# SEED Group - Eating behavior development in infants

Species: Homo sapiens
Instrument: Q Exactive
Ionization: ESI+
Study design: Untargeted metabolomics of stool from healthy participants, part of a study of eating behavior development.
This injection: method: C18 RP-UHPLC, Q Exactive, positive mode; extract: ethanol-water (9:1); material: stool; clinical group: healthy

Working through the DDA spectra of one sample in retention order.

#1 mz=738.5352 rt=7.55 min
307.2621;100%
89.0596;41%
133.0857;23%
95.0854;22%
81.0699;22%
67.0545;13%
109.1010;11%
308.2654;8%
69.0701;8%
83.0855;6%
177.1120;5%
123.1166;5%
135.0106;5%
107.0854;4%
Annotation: The ion is C36H77NNaO12+. Another ion of the same compound would help confirm this.
Peaks: 177.1120 C8H17O4+ | 123.1166 C9H15+ | 109.1010 C8H13+ | 107.0854 C8H11+ | 95.0854 C7H11+ | 89.0596 C4H9O2+ | 83.0855 C6H11+ | 81.0699 C6H9+ | 69.0701 C5H9+ | 67.0545 C5H7+

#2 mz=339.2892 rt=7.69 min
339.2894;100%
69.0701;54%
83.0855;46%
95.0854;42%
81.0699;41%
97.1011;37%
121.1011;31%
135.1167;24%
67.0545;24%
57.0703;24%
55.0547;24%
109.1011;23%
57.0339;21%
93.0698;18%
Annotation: The ion is C21H39O3+. Likely class: Glycerolipids.
Peaks: 339.2894 precursor | 135.1167 C10H15+ | 121.1011 C9H13+ | 109.1011 C8H13+ | 97.1011 C7H13+ | 95.0854 C7H11+ | 93.0698 C7H9+ | 83.0855 C6H11+ | 81.0699 C6H9+ | 69.0701 C5H9+ | 67.0545 C5H7+ | 57.0703 C4H9+ | 57.0339 C3H5O+ | 55.0547 C4H7+

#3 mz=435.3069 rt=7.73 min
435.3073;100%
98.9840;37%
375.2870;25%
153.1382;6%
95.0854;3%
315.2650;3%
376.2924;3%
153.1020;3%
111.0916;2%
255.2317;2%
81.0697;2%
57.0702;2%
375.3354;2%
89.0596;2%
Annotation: C24H44NaO5+; most likely C24H44O5 as [M+Na]+. No structure assigned.
Peaks: 435.3073 precursor | 375.2870 C22H40NaO3+ | 315.2650 C20H36NaO+ | 255.2317 C16H31O2+ | 95.0854 C7H11+ | 81.0697 C6H9+ | 57.0702 C4H9+

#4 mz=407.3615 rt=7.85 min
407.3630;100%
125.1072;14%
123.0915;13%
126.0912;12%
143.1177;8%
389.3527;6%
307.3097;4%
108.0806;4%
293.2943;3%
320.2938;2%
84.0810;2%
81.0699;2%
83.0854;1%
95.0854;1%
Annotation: Ion formula probably C25H47N2O2+.
Peaks: 407.3630 precursor | 389.3527 C25H45N2O+ | 320.2938 C21H38NO+ | 307.3097 C20H39N2+ | 293.2943 C19H37N2+ | 143.1177 C7H15N2O+ | 126.0912 C7H12NO+ | 125.1072 C7H13N2+ | 123.0915 C7H11N2+ | 108.0806 C7H10N+ | 95.0854 C7H11+ | 84.0810 C5H10N+ | 83.0854 C6H11+ | 81.0699 C6H9+

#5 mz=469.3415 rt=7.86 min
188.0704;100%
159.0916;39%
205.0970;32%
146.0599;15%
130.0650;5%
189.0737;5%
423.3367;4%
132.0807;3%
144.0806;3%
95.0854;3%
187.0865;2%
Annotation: C29H45N2O3+; most likely C29H44N2O3 as [M+H]+. No structure assigned. Likely class: Carboxylic acids and derivatives.
Peaks: 205.0970 C11H13N2O2+ | 188.0704 C11H10NO2+ | 159.0916 C10H11N2+ | 146.0599 C9H8NO+ | 130.0650 C9H8N+

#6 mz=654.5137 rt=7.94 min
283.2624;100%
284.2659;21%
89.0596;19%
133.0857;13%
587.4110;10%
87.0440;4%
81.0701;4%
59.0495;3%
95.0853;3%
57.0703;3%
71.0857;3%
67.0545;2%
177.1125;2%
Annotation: C34H72NO10+; most likely C34H68O10 as [M+NH4]+. No structure assigned.
Structure candidates for C34H68O10 [M+NH4]+, most likely first: CCCCCCCCCCCCCCCC(=O)OCCOCCOCCOCCOCCOCCOCCOCCOCC (30%) | CCCCCCCCCCCCCCCCCC(=O)OCCOCCOCCOCCOCCOCCOCCOCCO (23%) | not listed (47%)
Peaks: 283.2624 C18H35O2+ | 87.0440 C4H7O2+

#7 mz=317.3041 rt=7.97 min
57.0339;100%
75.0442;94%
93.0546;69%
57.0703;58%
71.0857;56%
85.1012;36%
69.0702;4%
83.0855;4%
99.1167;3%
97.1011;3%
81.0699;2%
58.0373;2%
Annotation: C19H40O3, [M+H]+: MG O-16:0 or an isomer (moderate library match). The spectrum gives chain length, not branching or attachment site. Compound class: ether monoacylglycerol.
Peaks: 97.1011 C7H13+ | 93.0546 C3H9O3+ | 85.1012 C6H13+ | 75.0442 C3H7O2+ | 71.0857 C5H11+ | 69.0702 C5H9+ | 57.0703 C4H9+ | 57.0339 C3H5O+

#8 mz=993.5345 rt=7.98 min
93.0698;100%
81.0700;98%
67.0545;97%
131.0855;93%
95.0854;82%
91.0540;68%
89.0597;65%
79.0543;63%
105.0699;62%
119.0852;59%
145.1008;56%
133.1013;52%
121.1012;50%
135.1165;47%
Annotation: Level 4: C52H80O18 | [M+H]+.
Peaks: 145.1008 C11H13+ | 135.1165 C10H15+ | 131.0855 C10H11+ | 121.1012 C9H13+ | 119.0852 C9H11+ | 105.0699 C8H9+ | 95.0854 C7H11+ | 93.0698 C7H9+ | 91.0540 C7H7+ | 89.0597 C4H9O2+ | 81.0700 C6H9+ | 79.0543 C6H7+ | 67.0545 C5H7+

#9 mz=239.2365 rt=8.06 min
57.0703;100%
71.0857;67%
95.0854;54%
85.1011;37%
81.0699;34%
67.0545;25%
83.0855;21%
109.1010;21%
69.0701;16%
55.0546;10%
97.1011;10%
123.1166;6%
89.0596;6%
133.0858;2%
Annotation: The ion is C16H31O+. Likely class: Fatty Acyls.
Peaks: 123.1166 C9H15+ | 109.1010 C8H13+ | 97.1011 C7H13+ | 95.0854 C7H11+ | 85.1011 C6H13+ | 83.0855 C6H11+ | 81.0699 C6H9+ | 71.0857 C5H11+ | 69.0701 C5H9+ | 67.0545 C5H7+ | 57.0703 C4H9+ | 55.0546 C4H7+

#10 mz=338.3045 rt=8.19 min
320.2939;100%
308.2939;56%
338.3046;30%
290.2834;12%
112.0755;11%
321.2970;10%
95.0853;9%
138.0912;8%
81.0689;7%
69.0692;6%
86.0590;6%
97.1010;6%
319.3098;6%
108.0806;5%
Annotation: The ion is C21H40NO2+.
Peaks: 338.3046 precursor | 320.2939 C21H38NO+ | 308.2939 C20H38NO+ | 290.2834 C20H36N+ | 138.0912 C8H12NO+ | 112.0755 C6H10NO+ | 108.0806 C7H10N+ | 97.1010 C7H13+ | 95.0853 C7H11+ | 86.0590 C4H8NO+ | 81.0689 C6H9+ | 69.0692 C5H9+

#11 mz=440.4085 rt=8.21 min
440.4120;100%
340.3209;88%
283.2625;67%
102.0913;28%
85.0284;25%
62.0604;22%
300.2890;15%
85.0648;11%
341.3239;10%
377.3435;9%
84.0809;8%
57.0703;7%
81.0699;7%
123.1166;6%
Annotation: C27H54NO3+; most likely C27H53NO3 as [M+H]+. No structure assigned. Likely class: Fatty Acyls.
Structure candidates for C27H53NO3 [M+H]+, most likely first: CCCCCCCCCCCCCCCC(=O)OCCN1C(C)(C)CC(O)CC1(C)C (in silico) (20%) | not listed (80%)
Peaks: 440.4120 precursor | 340.3209 C21H42NO2+ | 300.2890 C18H38NO2+ | 283.2625 C18H35O2+ | 123.1166 C9H15+ | 102.0913 C5H12NO+ | 85.0648 C5H9O+ | 85.0284 C4H5O2+ | 84.0809 C5H10N+ | 81.0699 C6H9+ | 62.0604 C2H8NO+ | 57.0703 C4H9+

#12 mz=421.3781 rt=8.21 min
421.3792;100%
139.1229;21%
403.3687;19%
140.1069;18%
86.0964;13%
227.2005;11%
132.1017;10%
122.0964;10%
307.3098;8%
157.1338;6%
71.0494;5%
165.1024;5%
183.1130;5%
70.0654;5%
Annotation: The ion is best explained as C26H49N2O2+.
Peaks: 421.3792 precursor | 403.3687 C26H47N2O+ | 307.3098 C20H39N2+ | 227.2005 C14H27O2+ | 183.1130 C9H15N2O2+ | 165.1024 C9H13N2O+ | 157.1338 C8H17N2O+ | 140.1069 C8H14NO+ | 139.1229 C8H15N2+ | 132.1017 C6H14NO2+ | 122.0964 C8H12N+ | 86.0964 C5H12N+ | 71.0494 C4H7O+ | 70.0654 C4H8N+

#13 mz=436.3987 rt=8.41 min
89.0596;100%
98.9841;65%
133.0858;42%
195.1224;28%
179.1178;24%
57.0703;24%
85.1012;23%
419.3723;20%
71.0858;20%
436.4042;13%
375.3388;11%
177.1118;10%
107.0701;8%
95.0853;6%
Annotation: C24H54NO5+; most likely C24H50O5 as [M+NH4]+. No structure assigned. Likely class: Organooxygen compounds.
Structure candidates for C24H50O5 [M+NH4]+, most likely first: 2-[2-[2-(2-hexadecoxyethoxy)ethoxy]ethoxy]ethanol, CCCCCCCCCCCCCCCCOCCOCCOCCOCCO (46%) | not listed (54%)
Peaks: 436.4042 precursor | 419.3723 C24H51O5+ | 195.1224 C8H19O5+ | 107.0701 C4H11O3+ | 95.0853 C7H11+ | 85.1012 C6H13+ | 71.0858 C5H11+ | 57.0703 C4H9+

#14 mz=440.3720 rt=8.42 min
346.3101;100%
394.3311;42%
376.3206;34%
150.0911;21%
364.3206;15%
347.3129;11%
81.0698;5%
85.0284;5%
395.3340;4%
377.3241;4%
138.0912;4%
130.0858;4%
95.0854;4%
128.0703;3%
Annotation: The ion is C26H50NO4+.
Peaks: 394.3311 C24H44NO3+ | 376.3206 C24H42NO2+ | 364.3206 C23H42NO2+ | 346.3101 C23H40NO+ | 150.0911 C9H12NO+ | 138.0912 C8H12NO+ | 130.0858 C6H12NO2+ | 85.0284 C4H5O2+ | 81.0698 C6H9+

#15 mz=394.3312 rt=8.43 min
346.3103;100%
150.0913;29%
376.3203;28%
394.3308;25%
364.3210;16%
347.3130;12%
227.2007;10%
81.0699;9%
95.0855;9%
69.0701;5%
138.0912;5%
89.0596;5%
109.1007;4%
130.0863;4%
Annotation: The ion is C24H44NO3+. May be an in-source fragment of 14.
Peaks: 394.3308 precursor | 376.3203 C24H42NO2+ | 364.3210 C23H42NO2+ | 346.3103 C23H40NO+ | 227.2007 C14H27O2+ | 150.0913 C9H12NO+ | 138.0912 C8H12NO+ | 130.0863 C6H12NO2+ | 109.1007 C8H13+ | 95.0855 C7H11+ | 81.0699 C6H9+ | 69.0701 C5H9+

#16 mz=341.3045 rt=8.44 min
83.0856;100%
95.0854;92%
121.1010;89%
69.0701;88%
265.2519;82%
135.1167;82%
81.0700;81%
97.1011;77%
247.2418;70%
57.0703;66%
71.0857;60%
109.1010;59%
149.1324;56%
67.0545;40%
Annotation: The ion is C21H41O3+.
Peaks: 265.2519 C18H33O+ | 247.2418 C18H31+ | 149.1324 C11H17+ | 135.1167 C10H15+ | 121.1010 C9H13+ | 109.1010 C8H13+ | 97.1011 C7H13+ | 95.0854 C7H11+ | 83.0856 C6H11+ | 81.0700 C6H9+ | 71.0857 C5H11+ | 69.0701 C5H9+ | 67.0545 C5H7+ | 57.0703 C4H9+

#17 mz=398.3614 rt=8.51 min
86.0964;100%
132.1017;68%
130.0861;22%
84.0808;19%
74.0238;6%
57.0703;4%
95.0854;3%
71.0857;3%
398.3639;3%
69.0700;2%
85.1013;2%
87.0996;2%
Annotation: Level 2: C24H47NO3 | [M+H]+ | CCCCCCCCCCCCCCCCCC(=O)NC(CC(C)C)C(=O)O Chain, branch and double-bond positions are not determined.
Peaks: 398.3639 precursor | 132.1017 C6H14NO2+ | 95.0854 C7H11+ | 86.0964 C5H12N+ | 85.1013 C6H13+ | 71.0857 C5H11+

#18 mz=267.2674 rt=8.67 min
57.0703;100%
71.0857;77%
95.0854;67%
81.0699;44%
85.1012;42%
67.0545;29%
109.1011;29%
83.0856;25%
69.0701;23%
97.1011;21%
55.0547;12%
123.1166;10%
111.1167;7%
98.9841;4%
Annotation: The ion is C18H35O+. Likely class: Fatty Acyls.
Peaks: 123.1166 C9H15+ | 111.1167 C8H15+ | 109.1011 C8H13+ | 97.1011 C7H13+ | 95.0854 C7H11+ | 85.1012 C6H13+ | 83.0856 C6H11+ | 81.0699 C6H9+ | 71.0857 C5H11+ | 69.0701 C5H9+ | 67.0545 C5H7+ | 57.0703 C4H9+ | 55.0547 C4H7+

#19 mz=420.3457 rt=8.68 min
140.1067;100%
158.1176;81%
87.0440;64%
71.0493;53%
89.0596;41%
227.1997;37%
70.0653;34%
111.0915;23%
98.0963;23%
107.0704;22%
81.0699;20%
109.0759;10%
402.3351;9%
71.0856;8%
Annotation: The ion is C26H46NO3+.
Peaks: 402.3351 C26H44NO2+ | 227.1997 C14H27O2+ | 158.1176 C8H16NO2+ | 140.1067 C8H14NO+ | 107.0704 C4H11O3+ | 98.0963 C6H12N+ | 87.0440 C4H7O2+ | 81.0699 C6H9+ | 71.0856 C5H11+ | 71.0493 C4H7O+ | 70.0653 C4H8N+

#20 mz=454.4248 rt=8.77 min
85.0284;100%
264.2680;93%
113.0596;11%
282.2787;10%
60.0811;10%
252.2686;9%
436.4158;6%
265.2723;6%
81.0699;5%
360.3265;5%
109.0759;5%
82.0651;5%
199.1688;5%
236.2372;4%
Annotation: Cer 28:1;O2, C28H55NO3, [M+H]+; ceramide by its class-specific fragments.
Peaks: 436.4158 C28H54NO2+ | 282.2787 C18H36NO+ | 264.2680 C18H34N+ | 252.2686 C17H34N+ | 236.2372 C16H30N+ | 199.1688 C12H23O2+ | 113.0596 C6H9O2+ | 85.0284 C4H5O2+ | 82.0651 C5H8N+ | 81.0699 C6H9+

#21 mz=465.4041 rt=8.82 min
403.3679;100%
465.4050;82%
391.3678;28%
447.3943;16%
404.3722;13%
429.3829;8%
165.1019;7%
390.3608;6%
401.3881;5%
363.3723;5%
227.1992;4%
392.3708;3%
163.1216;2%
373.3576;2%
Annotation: Ion formula probably C28H53N2O3+.
Peaks: 465.4050 precursor | 447.3943 C28H51N2O2+ | 429.3829 C28H49N2O+ | 403.3679 C26H47N2O+ | 401.3881 C27H49N2+ | 391.3678 C25H47N2O+ | 363.3723 C24H47N2+ | 165.1019 C9H13N2O+

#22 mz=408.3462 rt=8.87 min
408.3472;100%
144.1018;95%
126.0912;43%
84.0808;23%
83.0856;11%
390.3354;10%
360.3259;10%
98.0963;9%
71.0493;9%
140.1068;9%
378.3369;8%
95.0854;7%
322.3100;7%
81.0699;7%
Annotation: Ion formula probably C25H46NO3+.
Peaks: 408.3472 precursor | 390.3354 C25H44NO2+ | 378.3369 C24H44NO2+ | 360.3259 C24H42NO+ | 322.3100 C21H40NO+ | 144.1018 C7H14NO2+ | 140.1068 C8H14NO+ | 126.0912 C7H12NO+ | 98.0963 C6H12N+ | 95.0854 C7H11+ | 84.0808 C5H10N+ | 83.0856 C6H11+ | 81.0699 C6H9+ | 71.0493 C4H7O+

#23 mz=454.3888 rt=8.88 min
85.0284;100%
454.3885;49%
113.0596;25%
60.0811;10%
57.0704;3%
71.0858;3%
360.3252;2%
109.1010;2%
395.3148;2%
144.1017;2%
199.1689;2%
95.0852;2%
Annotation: acylcarnitine; CAR 20:1; C27H51NO4; [M+H]+.
Peaks: 454.3885 precursor | 113.0596 C6H9O2+ | 85.0284 C4H5O2+ | 60.0811 C3H10N+

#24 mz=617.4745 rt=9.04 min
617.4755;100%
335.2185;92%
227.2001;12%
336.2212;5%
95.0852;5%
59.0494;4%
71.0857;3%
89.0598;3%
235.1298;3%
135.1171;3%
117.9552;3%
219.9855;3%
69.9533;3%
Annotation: C36H66NaO6+; most likely C36H66O6 as [M+Na]+. No structure assigned.
Peaks: 617.4755 precursor | 335.2185 C18H32NaO4+ | 227.2001 C14H27O2+ | 95.0852 C7H11+

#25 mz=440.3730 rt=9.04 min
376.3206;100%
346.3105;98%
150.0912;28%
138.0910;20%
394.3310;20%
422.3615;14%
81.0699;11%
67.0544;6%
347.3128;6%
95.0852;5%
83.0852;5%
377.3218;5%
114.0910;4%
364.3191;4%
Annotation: The ion is C26H50NO4+.
Peaks: 422.3615 C26H48NO3+ | 394.3310 C24H44NO3+ | 376.3206 C24H42NO2+ | 346.3105 C23H40NO+ | 150.0912 C9H12NO+ | 138.0910 C8H12NO+ | 114.0910 C6H12NO+ | 95.0852 C7H11+ | 83.0852 C6H11+ | 81.0699 C6H9+ | 67.0544 C5H7+

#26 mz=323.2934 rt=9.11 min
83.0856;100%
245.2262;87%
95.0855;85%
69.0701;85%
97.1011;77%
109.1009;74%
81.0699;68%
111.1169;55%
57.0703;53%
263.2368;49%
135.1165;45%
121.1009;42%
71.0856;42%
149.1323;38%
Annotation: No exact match. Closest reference: FA 18:1;O methyl ester ([M+H-H2O]+ 295.2632), shifted by +28.0313 (+C2H4). Ion formula C21H39O2+. Likely change: C2H4 more (chain two carbons longer, or two methyls).
Peaks: 263.2368 C18H31O+ | 245.2262 C18H29+ | 149.1323 C11H17+ | 135.1165 C10H15+ | 121.1009 C9H13+ | 111.1169 C8H15+ | 109.1009 C8H13+ | 97.1011 C7H13+ | 95.0855 C7H11+ | 83.0856 C6H11+ | 81.0699 C6H9+ | 71.0856 C5H11+ | 69.0701 C5H9+ | 57.0703 C4H9+

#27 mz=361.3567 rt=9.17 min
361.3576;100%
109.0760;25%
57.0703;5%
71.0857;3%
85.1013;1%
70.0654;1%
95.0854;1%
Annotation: The ion is C24H45N2+.
Peaks: 361.3576 precursor | 109.0760 C6H9N2+ | 71.0857 C5H11+ | 57.0703 C4H9+

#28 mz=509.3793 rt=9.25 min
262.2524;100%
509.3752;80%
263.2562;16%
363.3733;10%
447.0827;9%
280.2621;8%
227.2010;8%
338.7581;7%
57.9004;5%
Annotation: Unknown.

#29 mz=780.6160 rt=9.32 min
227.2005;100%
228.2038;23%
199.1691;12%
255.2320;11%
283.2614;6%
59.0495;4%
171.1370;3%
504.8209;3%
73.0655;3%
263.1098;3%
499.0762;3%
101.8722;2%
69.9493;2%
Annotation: No confident match or formula.

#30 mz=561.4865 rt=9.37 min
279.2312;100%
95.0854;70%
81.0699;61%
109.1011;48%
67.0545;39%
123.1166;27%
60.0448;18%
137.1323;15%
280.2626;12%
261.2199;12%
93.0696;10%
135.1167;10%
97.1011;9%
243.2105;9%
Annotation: The ion is C36H65O4+. Likely class: Fatty Acyls.
Peaks: 279.2312 C18H31O2+ | 261.2199 C18H29O+ | 243.2105 C18H27+ | 137.1323 C10H17+ | 135.1167 C10H15+ | 123.1166 C9H15+ | 109.1011 C8H13+ | 97.1011 C7H13+ | 95.0854 C7H11+ | 93.0696 C7H9+ | 81.0699 C6H9+ | 67.0545 C5H7+

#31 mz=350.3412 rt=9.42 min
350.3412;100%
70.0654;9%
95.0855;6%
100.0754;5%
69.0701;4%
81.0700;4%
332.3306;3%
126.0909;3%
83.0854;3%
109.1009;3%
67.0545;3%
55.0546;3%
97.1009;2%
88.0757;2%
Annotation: C23H44NO+; most likely C23H43NO as [M+H]+. No structure assigned.
Peaks: 350.3412 precursor | 332.3306 C23H42N+ | 126.0909 C7H12NO+ | 109.1009 C8H13+ | 100.0754 C5H10NO+ | 97.1009 C7H13+ | 95.0855 C7H11+ | 88.0757 C4H10NO+ | 83.0854 C6H11+ | 81.0700 C6H9+ | 70.0654 C4H8N+ | 69.0701 C5H9+ | 67.0545 C5H7+ | 55.0546 C4H7+
